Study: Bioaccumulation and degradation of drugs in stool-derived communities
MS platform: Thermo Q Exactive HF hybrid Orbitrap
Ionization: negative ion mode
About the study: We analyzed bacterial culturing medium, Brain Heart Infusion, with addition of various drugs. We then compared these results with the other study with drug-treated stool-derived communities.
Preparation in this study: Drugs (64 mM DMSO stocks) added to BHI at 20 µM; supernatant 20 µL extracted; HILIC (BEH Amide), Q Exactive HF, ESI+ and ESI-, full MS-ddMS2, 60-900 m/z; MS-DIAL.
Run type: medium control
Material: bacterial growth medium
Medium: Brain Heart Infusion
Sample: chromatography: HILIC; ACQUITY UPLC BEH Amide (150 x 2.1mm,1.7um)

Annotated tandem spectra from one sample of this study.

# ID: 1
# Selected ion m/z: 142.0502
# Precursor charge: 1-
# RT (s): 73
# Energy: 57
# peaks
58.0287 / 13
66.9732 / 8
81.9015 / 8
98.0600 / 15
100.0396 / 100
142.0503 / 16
Ion C6H8NO3-, likely [M-H]- of C6H9NO3; structure open. Class: Carboxylic acids and derivatives.
Possible structures for C6H9NO3 [M-H]- (probability): 1-acetylazetidine-2-carboxylic acid, CC(=O)N1CCC1C(=O)O, p=0.18 | 1-acetamidocyclopropane-1-carboxylic acid, CC(=O)NC1(C(=O)O)CC1, p=0.06 | 2-acetamidobut-2-enoic acid, CC=C(NC(C)=O)C(=O)O, p=0.04 | not listed, p=0.72
Peak formulas, by exact mass: 58.0287: C2H4NO- loss of C4H4O2 | 98.0600: C5H8NO- loss of CO2 | 100.0396: C4H6NO2- loss of C2H2O | 142.0503: C6H8NO3- (precursor)

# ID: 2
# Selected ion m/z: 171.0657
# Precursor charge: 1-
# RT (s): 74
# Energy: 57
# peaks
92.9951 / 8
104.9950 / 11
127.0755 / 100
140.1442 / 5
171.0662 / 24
Ion C8H11O4-, likely [M-H]- of C8H12O4; structure open.
Possible structures for C8H12O4 [M-H]- (probability): 1,4-Cyclohexanedicarboxylic acid, O=C(O)C1CCC(C(=O)O)CC1, p=0.15 | 1,3-Cyclohexanedicarboxylic acid, O=C(O)C1CCCC(C(=O)O)C1, p=0.06 | cyclohexane-1,1-dicarboxylic acid, O=C(O)C1(C(=O)O)CCCCC1, p=0.05 | 1,2-Cyclohexanedicarboxylic acid, O=C(O)C1CCCCC1C(=O)O, p=0.04 | not listed, p=0.70
Peak formulas, by exact mass: 127.0755: C7H11O2- loss of CO2 | 171.0662: C8H11O4- (precursor)

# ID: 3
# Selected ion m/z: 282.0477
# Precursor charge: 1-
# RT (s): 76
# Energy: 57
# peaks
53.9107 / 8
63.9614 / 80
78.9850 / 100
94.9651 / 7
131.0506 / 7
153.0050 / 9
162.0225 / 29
Ion C9H16NO5S2-, likely [M-H]- of C9H17NO5S2; structure open. Class: Carboxylic acids and derivatives.
Possible structures for C9H17NO5S2 [M-H]- (probability): CC(=O)NC(CSCCCS(C)(=O)=O)C(=O)O (in silico), p=0.10 | not listed, p=0.90
Peak formulas, by exact mass: 78.9850: CH3O2S- | 131.0506: C9H7O- | 153.0050: C4H9O2S2- | 162.0225: C5H8NO3S-

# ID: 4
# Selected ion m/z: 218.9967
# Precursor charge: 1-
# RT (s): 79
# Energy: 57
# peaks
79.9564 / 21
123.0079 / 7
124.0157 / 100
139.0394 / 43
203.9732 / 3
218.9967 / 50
Ion formula C7H7O6S-; adduct and structure open. Class: Organic sulfuric acids and derivatives.
Peak formulas, by exact mass: 139.0394: C7H7O3- loss of SO3 | 218.9967: C7H7O6S- (precursor)

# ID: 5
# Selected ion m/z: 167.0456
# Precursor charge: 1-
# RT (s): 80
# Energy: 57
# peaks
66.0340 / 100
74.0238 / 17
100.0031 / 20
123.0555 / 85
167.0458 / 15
Ion formula C7H7N2O3-; adduct and structure open. Class: Carboxylic acids and derivatives.
Peak formulas, by exact mass: 66.0340: C4H4N- | 74.0238: C2H4NO2- loss of C5H3NO | 100.0031: C3H2NO3- loss of C4H5N | 123.0555: C6H7N2O- loss of CO2 | 167.0458: C7H7N2O3- (precursor)

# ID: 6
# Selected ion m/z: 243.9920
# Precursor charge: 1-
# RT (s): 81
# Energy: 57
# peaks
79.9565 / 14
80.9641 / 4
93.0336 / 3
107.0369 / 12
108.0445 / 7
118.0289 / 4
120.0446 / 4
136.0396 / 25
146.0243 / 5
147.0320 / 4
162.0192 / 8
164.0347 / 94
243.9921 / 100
Ion formula C8H6NO6S-; adduct and structure open. Class: Organic sulfuric acids and derivatives.
Peak formulas, by exact mass: 108.0445: C6H6NO- | 118.0289: C7H4NO- | 120.0446: C7H6NO- | 136.0396: C7H6NO2- | 164.0347: C8H6NO3- loss of SO3 | 243.9921: C8H6NO6S- (precursor)

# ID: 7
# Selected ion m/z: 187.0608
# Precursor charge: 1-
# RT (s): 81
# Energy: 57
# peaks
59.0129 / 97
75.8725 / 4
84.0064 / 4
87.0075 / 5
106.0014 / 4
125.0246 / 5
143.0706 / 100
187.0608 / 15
Ion formula C8H11O5-; adduct and structure open.
Possible structures for C8H12O5 [M-H]- (probability): 2-[(2S,5R)-5-(carboxymethyl)oxolan-2-yl]acetic acid, O=C(O)CC1CCC(CC(=O)O)O1, p=0.16 | 3-ethyl-2-oxohexanedioic acid, CCC(CCC(=O)O)C(=O)C(=O)O, p=0.04 | not listed, p=0.80
Peak formulas, by exact mass: 59.0129: C2H3O2- | 87.0075: C3H3O3- | 125.0246: C6H5O3- loss of C2H6O2 | 143.0706: C7H11O3- loss of CO2 | 187.0608: C8H11O5- (precursor)

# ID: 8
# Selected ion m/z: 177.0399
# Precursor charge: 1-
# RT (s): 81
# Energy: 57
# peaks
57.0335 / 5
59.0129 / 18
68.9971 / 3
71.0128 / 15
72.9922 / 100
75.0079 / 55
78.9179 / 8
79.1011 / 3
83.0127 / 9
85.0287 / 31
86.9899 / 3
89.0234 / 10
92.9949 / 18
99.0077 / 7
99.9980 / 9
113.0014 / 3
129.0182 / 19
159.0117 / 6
Ion formula C6H9O6-; adduct and structure open. Class: Organooxygen compounds.
Peak formulas, by exact mass: 57.0335: C3H5O- | 59.0129: C2H3O2- | 71.0128: C3H3O2- | 72.9922: C2HO3- | 75.0079: C2H3O3- | 83.0127: C4H3O2- loss of C2H6O4 | 85.0287: C4H5O2- loss of C2H4O4 | 89.0234: C3H5O3- loss of C3H4O3 | 99.0077: C4H3O3- loss of C2H6O3 | 129.0182: C5H5O4- loss of CH4O2
